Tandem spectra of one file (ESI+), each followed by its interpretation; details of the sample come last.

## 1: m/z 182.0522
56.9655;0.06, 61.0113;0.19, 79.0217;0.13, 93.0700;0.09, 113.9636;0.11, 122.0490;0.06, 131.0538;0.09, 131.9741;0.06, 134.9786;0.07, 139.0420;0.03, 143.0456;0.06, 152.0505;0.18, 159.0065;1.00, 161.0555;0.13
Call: Unassigned. Eluted at 128 s.

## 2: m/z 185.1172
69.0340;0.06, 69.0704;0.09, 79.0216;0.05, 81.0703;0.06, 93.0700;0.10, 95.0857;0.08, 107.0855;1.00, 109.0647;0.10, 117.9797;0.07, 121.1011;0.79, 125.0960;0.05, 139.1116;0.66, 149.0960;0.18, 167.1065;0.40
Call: Assigned ions: 121.1011 C9H13+, 107.0855 C8H11+. The ion is C10H17O3+. Eluted at 115 s.

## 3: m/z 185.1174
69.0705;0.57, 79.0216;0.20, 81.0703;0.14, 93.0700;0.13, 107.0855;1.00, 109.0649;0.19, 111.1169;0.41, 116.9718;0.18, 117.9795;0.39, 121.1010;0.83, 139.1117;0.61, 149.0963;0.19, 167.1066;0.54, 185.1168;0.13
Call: The ion is C10H17O3+. Eluted at 117 s.

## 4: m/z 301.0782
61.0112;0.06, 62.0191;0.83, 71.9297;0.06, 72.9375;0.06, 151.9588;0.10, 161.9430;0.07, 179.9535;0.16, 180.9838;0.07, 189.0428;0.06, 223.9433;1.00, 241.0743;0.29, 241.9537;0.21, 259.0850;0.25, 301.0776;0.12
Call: Unassigned. Eluted at 115 s.

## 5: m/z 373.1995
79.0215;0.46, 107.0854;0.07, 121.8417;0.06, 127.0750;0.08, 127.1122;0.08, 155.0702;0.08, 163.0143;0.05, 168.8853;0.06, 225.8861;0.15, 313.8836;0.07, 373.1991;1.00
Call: No confident match or formula. Eluted at 180 s.

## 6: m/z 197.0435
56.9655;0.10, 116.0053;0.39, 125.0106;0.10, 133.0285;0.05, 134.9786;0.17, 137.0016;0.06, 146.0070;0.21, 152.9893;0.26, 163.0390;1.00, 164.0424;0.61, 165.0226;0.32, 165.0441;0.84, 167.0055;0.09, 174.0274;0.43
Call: Unassigned. Eluted at 143 s.

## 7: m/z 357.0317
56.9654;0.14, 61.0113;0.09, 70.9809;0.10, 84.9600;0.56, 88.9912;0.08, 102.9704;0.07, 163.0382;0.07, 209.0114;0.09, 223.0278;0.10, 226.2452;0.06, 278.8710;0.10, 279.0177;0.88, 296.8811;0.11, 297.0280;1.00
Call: Unassigned. Eluted at 143 s.

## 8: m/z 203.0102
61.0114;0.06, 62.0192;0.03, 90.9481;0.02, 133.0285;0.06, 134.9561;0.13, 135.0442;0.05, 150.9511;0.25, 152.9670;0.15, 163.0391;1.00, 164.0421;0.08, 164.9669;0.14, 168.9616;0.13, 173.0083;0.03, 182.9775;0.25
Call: Not annotated. Eluted at 142 s.

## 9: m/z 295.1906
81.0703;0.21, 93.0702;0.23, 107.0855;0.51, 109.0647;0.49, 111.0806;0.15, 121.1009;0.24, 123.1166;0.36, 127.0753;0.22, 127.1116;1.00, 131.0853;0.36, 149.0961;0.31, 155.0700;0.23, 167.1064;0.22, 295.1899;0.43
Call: Assigned ions: 127.1116 C8H15O+, 109.0647 C7H9O+, 107.0855 C8H11+. The ion is C17H27O4+. Eluted at 182 s.

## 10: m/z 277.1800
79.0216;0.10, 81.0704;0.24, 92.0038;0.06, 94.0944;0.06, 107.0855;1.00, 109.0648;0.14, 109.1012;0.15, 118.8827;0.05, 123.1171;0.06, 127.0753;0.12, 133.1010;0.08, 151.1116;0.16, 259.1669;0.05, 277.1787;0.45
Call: The ion is C17H25O3+. Eluted at 183 s.

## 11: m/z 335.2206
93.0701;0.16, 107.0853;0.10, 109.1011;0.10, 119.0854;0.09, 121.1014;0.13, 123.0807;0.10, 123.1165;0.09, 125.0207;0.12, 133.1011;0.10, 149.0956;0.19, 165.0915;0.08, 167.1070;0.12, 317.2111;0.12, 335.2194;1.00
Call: The ion is C20H31O4+. Eluted at 246 s.

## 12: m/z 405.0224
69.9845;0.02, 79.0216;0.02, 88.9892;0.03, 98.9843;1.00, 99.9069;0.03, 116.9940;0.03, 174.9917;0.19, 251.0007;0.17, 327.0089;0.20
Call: No annotation. Eluted at 211 s.

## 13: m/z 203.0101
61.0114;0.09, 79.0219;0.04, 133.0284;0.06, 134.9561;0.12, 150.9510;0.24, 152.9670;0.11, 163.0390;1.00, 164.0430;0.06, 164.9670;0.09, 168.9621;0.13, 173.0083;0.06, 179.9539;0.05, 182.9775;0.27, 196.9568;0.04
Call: No confident match or formula. Eluted at 145 s.

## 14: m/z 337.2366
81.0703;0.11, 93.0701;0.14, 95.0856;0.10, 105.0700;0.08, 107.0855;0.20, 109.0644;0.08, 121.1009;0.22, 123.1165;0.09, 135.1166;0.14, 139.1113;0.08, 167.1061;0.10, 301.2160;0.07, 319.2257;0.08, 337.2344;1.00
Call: Peaks explained: 135.1166 C10H15+, 121.1009 C9H13+, 107.0855 C8H11+, 95.0856 C7H11+, 93.0701 C7H9+, 81.0703 C6H9+. The ion is C20H33O4+. Eluted at 256 s.

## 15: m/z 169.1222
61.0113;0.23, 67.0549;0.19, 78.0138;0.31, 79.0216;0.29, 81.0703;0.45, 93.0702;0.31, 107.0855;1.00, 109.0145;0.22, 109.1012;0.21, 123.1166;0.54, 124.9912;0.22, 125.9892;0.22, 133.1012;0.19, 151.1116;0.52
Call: The ion is C10H17O2+. Eluted at 119 s.

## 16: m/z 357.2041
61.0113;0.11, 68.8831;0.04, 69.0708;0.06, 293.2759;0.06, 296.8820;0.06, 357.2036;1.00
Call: No confident match or formula. Eluted at 198 s.

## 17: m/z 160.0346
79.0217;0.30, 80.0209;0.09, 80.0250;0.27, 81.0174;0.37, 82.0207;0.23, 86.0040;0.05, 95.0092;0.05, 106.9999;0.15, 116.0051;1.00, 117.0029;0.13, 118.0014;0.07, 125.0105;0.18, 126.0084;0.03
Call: Not annotated. Eluted at 123 s.

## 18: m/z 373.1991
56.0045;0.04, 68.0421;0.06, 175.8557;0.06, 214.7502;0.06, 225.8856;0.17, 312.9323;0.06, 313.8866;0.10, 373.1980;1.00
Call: No annotation. Eluted at 171 s.

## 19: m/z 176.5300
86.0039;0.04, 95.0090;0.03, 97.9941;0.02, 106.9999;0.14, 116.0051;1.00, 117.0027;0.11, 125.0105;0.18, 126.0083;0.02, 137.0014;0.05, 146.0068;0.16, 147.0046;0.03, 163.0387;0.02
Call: No confident match or formula. Eluted at 147 s.

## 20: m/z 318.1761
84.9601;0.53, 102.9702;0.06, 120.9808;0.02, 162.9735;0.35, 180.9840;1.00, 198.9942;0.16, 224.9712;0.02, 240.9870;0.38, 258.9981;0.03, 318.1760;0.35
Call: No confident match or formula. Eluted at 180 s.

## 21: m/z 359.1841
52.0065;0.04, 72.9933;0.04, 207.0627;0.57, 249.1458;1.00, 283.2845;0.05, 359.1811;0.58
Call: Unassigned. Eluted at 206 s.

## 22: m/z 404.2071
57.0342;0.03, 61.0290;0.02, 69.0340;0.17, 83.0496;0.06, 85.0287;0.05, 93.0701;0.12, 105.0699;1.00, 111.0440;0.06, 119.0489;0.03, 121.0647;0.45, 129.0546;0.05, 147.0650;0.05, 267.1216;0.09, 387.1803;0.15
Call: Likely formula C22H26O6 ([M+NH4]+, ion C22H30NO6+). Eluted at 206 s.
Possible structures for C22H26O6 [M+NH4]+ (probability): Cc1ccc(C2OC3COC(c4ccc(C)cc4)OC3C(C(O)CO)O2)cc1 (47%); Cc1ccc(C2OCC(C(O)C(O)C3COC(c4ccc(C)cc4)O3)O2)cc1 (9%); Cc1ccccc1C1OC2COC(c3ccccc3C)OC2C(C(O)CO)O1 (4%); Cc1ccc(C2OCC(C3OC(c4ccc(C)cc4)OC3C(O)CO)O2)cc1 (3%); not listed (37%)

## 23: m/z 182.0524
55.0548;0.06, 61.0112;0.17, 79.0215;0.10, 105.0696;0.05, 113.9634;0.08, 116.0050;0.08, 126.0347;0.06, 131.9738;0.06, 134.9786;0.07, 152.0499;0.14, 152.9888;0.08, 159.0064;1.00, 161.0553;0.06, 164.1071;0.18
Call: No confident match or formula. Eluted at 120 s.

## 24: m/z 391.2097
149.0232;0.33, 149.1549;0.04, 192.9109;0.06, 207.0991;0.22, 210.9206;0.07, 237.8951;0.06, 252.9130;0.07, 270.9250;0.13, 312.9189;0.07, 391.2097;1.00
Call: Unassigned. Eluted at 130 s.

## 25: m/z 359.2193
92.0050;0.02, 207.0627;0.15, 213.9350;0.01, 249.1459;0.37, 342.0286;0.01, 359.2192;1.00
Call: Fragment formulas: 249.1459 C13H22NaO3+, 207.0627 C9H12NaO4+. The ion is C20H32NaO4+. Eluted at 207 s.

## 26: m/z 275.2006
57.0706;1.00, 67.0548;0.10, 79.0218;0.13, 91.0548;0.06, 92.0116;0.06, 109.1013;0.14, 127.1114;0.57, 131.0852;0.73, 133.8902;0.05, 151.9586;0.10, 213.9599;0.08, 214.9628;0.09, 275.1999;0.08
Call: The ion is C18H27O2+. Eluted at 206 s.

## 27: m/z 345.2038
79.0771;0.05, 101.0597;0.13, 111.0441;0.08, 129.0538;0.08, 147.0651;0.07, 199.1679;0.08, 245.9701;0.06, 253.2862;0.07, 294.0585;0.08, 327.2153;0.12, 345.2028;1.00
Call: No annotation. Eluted at 225 s.

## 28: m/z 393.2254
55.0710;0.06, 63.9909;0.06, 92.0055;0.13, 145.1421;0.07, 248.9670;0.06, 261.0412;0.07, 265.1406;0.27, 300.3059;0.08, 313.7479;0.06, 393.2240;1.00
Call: Unknown. Eluted at 161 s.

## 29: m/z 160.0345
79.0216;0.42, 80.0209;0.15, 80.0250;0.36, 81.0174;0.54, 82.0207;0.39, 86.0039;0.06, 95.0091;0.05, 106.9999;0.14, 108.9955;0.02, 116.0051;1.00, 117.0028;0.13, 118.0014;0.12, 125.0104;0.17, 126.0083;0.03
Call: Unknown. Eluted at 118 s.

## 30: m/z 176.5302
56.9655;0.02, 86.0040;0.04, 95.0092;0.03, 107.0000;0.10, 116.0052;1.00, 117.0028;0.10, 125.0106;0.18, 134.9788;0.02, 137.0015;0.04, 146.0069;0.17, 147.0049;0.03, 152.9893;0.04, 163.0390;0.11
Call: Unknown. Eluted at 144 s.

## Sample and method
MS platform: LTQ Orbitrap
Study design: A library of purified natural compounds of plant origin from a pharmaceutical natural products collection, run as standards for MS/MS spectral library building. No experimental comparison is designed.
Preparation in this study: Purified compounds analysed on an LTQ Orbitrap in positive mode.
Material: purified plant natural compounds
Run type: standard
Method: LTQ Orbitrap, positive mode
Dataset: MSMS-Chooser-[PF077-STDS-01]
